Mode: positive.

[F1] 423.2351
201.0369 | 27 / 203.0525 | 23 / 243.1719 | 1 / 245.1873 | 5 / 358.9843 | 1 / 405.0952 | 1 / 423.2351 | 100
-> Ion C21H36NaO7+, likely [M+Na]+ of C21H36O7; structure open. Confidence 0.99. Observed at 4.1 min.

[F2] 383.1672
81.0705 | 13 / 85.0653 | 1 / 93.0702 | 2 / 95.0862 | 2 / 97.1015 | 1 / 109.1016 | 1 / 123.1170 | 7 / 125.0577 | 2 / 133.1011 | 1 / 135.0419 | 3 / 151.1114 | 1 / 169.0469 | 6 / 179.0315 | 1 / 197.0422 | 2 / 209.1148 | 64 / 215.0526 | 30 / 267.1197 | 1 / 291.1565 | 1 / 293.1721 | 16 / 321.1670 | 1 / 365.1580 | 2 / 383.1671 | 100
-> Fragments: 293.1721 C15H26NaO4+, 215.0526 C7H12NaO6+, 209.1148 C10H18NaO3+, 81.0705 C6H9+. Ion C17H28NaO8+, likely [M+Na]+ of C17H28O8; structure open. Confidence 0.97. Observed at 4.3 min.

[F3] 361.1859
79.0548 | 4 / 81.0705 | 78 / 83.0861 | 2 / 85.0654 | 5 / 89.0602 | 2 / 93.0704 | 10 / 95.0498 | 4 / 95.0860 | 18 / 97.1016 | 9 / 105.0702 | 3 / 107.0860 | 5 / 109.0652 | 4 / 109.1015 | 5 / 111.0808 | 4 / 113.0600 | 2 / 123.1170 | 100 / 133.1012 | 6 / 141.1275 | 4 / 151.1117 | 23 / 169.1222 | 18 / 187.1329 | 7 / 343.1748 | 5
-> Composition C17H29O8+; not identified further. Confidence 0.99. Observed at 4.3 min.

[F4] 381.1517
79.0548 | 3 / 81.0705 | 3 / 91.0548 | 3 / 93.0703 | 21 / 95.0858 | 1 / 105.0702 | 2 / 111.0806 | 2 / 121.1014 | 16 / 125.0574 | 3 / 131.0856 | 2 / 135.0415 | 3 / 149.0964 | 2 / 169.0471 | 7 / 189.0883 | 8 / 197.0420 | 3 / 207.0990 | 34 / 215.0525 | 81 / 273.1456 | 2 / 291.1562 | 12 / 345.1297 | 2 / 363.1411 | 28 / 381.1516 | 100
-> Ion C17H26NaO8+, likely [M+Na]+ of C17H26O8; structure open. Confidence 0.98. Observed at 4.2 min.

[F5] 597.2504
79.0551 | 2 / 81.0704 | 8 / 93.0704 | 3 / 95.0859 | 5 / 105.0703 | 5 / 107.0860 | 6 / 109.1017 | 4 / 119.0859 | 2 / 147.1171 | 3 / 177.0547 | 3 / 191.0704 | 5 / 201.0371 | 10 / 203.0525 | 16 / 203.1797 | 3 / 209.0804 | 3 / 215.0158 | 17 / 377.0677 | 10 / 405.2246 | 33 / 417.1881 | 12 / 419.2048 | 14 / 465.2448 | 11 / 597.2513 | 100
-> Ion C27H42NaO13+, likely [M+Na]+ of C27H42O13; structure open. Confidence 0.92. Observed at 4.1 min.

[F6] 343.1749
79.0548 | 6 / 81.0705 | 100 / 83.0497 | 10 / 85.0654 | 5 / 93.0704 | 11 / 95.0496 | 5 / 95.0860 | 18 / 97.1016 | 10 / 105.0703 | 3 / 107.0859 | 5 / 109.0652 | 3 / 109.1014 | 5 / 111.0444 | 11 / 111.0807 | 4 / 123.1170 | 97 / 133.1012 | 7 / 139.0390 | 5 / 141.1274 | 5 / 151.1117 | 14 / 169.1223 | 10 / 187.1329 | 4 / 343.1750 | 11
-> Composition C17H27O7+; not identified further. Confidence 0.92. Observed at 4.3 min.

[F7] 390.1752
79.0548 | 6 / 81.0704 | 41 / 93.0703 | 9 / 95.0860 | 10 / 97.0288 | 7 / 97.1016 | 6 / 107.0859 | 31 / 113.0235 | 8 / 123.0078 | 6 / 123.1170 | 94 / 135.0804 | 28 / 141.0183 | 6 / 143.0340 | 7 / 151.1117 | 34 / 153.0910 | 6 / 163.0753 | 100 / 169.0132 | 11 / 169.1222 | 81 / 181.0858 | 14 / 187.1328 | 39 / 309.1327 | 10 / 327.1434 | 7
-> Ion C17H28NO9+, likely [M+NH4]+ of C17H24O9; structure open. Confidence 0.87. Observed at 4.2 min.

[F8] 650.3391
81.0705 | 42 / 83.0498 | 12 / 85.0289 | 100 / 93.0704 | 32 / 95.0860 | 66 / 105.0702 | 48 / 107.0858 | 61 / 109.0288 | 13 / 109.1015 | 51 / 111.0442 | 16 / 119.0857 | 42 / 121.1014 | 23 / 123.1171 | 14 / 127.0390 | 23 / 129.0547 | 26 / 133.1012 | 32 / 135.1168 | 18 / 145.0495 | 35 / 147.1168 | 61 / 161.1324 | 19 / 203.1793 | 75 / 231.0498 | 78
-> Ion C30H52NO14+, likely [M+NH4]+ of C30H48O14; structure open. Likely class: Prenol lipids. Confidence 0.97. Observed at 4.1 min.

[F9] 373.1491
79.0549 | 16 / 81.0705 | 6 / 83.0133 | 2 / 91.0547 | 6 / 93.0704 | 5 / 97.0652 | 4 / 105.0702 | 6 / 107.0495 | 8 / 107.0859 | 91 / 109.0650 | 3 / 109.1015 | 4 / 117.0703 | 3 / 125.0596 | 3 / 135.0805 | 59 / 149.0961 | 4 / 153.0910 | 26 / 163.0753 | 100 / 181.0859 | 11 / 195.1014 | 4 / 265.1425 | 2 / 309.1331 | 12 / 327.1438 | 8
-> Fragment formulas: 309.1331 C16H21O6+, 163.0753 C10H11O2+, 153.0910 C9H13O2+, 135.0805 C9H11O+, 107.0859 C8H11+, 79.0549 C6H7+. Ion C17H25O9+, likely [M+H]+ of C17H24O9; structure open. Confidence 0.96. Observed at 4.1 min.

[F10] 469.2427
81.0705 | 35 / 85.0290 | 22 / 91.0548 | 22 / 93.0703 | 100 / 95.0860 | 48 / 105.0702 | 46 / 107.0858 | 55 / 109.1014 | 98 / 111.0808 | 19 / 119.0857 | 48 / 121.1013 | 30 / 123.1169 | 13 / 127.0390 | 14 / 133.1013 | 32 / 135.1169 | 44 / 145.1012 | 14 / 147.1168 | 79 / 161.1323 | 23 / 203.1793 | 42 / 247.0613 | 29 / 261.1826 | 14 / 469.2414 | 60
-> Composition C24H37O9+; not identified further. Confidence 0.98. Observed at 4.2 min.

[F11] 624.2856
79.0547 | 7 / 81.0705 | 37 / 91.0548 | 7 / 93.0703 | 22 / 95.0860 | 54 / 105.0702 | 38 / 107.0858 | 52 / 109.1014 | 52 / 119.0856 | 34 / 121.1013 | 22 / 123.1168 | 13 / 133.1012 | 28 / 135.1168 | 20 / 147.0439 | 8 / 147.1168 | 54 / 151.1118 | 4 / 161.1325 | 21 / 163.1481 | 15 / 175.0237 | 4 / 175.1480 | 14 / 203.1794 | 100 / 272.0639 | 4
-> Main product ions: 203.1794 C15H23+, 147.1168 C11H15+, 107.0858 C8H11+, 95.0860 C7H11+. Ion C27H46NO15+, likely [M+NH4]+ of C27H42O15; structure open. Confidence 0.78. Observed at 4.1 min.

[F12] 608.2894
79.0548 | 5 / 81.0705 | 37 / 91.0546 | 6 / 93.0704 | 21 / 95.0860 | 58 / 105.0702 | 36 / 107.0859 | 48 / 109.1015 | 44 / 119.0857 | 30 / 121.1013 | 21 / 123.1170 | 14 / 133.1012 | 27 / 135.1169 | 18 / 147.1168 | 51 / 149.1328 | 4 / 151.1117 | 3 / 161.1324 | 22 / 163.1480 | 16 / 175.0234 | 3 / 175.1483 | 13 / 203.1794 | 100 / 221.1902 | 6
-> Ion C27H46NO14+, likely [M+NH4]+ of C27H42O14; structure open. Confidence 0.98. Observed at 4.1 min.

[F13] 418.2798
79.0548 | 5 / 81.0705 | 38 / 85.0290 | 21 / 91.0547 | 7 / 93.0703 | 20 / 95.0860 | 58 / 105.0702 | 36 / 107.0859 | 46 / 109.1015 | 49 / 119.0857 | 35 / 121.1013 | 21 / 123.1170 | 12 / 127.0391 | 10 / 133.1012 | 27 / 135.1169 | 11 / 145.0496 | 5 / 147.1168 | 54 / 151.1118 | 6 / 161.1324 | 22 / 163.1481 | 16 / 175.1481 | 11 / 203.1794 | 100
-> Fragments: 203.1794 C15H23+, 95.0860 C7H11+. Ion C21H40NO7+, likely [M+NH4]+ of C21H36O7; structure open. Likely class: Prenol lipids. Confidence 0.97. Observed at 4.2 min.

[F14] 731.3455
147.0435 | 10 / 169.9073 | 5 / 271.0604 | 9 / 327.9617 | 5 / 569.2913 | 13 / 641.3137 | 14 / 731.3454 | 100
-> Unknown. Observed at 4.1 min.

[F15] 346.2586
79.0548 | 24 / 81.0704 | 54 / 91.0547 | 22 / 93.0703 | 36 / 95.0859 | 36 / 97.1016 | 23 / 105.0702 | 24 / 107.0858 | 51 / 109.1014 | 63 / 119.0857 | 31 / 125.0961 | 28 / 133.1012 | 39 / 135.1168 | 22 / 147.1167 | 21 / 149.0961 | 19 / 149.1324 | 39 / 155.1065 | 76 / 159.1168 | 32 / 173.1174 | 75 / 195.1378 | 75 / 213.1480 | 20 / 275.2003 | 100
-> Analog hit: FA 18:1;O3 | [M+NH4]+ | delta -2.0157 | -H2. Ion C18H36NO5+, neutral C18H32O5. The scaffold is a hypothesis. Observed at 4.2 min.

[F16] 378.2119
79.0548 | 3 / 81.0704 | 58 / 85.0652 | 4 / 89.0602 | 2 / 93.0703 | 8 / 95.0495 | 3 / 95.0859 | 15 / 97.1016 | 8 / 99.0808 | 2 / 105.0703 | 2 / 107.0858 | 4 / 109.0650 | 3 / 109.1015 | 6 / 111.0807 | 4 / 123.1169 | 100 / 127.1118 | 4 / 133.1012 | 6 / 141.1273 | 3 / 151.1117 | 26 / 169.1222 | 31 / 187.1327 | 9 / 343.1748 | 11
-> Ion C17H32NO8+, likely [M+NH4]+ of C17H28O8; structure open. Confidence 0.94. Observed at 4.3 min.

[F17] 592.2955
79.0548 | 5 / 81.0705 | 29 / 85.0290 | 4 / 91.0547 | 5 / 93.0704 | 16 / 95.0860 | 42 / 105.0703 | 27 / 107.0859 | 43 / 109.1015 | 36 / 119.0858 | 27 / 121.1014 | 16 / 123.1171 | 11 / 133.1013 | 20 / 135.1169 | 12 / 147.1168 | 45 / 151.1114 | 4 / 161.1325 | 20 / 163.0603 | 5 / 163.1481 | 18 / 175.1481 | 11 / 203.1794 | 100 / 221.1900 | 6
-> Ion C27H46NO13+, likely [M+NH4]+ of C27H42O13; structure open. Confidence 0.98. Observed at 4.2 min.

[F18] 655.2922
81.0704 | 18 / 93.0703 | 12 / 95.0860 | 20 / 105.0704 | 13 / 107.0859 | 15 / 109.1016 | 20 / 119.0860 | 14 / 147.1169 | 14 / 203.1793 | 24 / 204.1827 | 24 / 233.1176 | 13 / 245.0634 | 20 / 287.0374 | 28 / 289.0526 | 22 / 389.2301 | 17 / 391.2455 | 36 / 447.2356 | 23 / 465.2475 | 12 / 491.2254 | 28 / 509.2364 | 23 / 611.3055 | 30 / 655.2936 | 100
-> Ion C30H48NaO14+, likely [M+Na]+ of C30H48O14; structure open. Confidence 0.92. Observed at 4.1 min.

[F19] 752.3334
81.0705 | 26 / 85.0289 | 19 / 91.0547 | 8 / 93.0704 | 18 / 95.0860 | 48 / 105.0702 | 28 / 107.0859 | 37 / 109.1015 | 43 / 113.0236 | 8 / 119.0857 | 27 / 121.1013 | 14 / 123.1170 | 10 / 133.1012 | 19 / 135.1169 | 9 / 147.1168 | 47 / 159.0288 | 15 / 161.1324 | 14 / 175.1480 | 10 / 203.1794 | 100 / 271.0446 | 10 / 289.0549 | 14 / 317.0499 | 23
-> Fragments: 203.1794 C15H23+, 147.1168 C11H15+, 109.1015 C8H13+, 95.0860 C7H11+. Ion C33H54NO18+, likely [M+NH4]+ of C33H50O18; structure open. Likely class: Prenol lipids. Confidence 0.91. Observed at 4.3 min.

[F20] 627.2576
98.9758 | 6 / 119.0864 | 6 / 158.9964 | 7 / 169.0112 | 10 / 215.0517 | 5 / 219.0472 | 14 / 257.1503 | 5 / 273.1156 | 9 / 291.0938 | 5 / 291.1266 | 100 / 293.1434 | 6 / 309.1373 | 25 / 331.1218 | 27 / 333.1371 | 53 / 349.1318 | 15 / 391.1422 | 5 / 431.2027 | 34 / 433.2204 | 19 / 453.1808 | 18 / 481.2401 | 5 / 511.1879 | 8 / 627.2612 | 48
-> No confident match or formula. Observed at 4.3 min.

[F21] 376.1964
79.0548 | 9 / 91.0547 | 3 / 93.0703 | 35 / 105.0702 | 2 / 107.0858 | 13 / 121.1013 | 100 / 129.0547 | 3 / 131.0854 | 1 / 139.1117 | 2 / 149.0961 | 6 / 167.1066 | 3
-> Ion C17H30NO8+, likely [M+NH4]+ of C17H26O8; structure open. Confidence 0.98. Observed at 4.2 min.

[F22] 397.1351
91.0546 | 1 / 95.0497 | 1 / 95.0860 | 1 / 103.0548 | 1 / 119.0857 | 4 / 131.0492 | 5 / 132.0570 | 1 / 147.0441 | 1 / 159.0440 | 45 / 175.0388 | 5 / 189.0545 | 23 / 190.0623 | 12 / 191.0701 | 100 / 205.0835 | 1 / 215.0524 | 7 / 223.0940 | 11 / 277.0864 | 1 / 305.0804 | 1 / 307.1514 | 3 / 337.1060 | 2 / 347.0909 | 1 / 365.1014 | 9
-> Not annotated. Observed at 4.2 min.

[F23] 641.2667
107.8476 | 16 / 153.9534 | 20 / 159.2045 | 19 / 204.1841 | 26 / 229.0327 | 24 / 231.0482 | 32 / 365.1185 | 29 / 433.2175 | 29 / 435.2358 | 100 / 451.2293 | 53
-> Unassigned. Observed at 4.2 min.

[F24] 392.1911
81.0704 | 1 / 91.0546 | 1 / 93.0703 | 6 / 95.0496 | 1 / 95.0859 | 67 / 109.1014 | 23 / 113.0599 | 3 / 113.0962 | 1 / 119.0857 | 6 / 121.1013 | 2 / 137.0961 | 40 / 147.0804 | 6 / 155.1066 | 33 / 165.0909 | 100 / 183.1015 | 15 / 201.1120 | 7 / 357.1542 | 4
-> Ion C17H30NO9+, likely [M+NH4]+ of C17H26O9; structure open. Confidence 0.86. Observed at 4.2 min.

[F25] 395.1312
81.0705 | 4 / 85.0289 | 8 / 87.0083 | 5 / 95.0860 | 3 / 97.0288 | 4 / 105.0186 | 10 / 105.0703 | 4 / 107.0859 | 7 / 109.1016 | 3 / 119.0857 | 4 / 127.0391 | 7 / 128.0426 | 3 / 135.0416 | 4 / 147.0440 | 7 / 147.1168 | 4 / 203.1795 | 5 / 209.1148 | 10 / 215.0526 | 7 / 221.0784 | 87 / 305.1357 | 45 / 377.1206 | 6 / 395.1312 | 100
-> Ion C17H24NaO9+, likely [M+Na]+ of C17H24O9; structure open. Confidence 0.91. Observed at 4.1 min.

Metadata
Sample origin: Stachytarpheta cayennensis
Instrument: Q Exactive
Preparation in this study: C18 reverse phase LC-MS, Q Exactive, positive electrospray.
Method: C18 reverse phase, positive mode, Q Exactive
Material: plant
Latitude and longitude as deposited: 21.64 N, 158.05 W
Extract: methanol-water (4:1)
Title: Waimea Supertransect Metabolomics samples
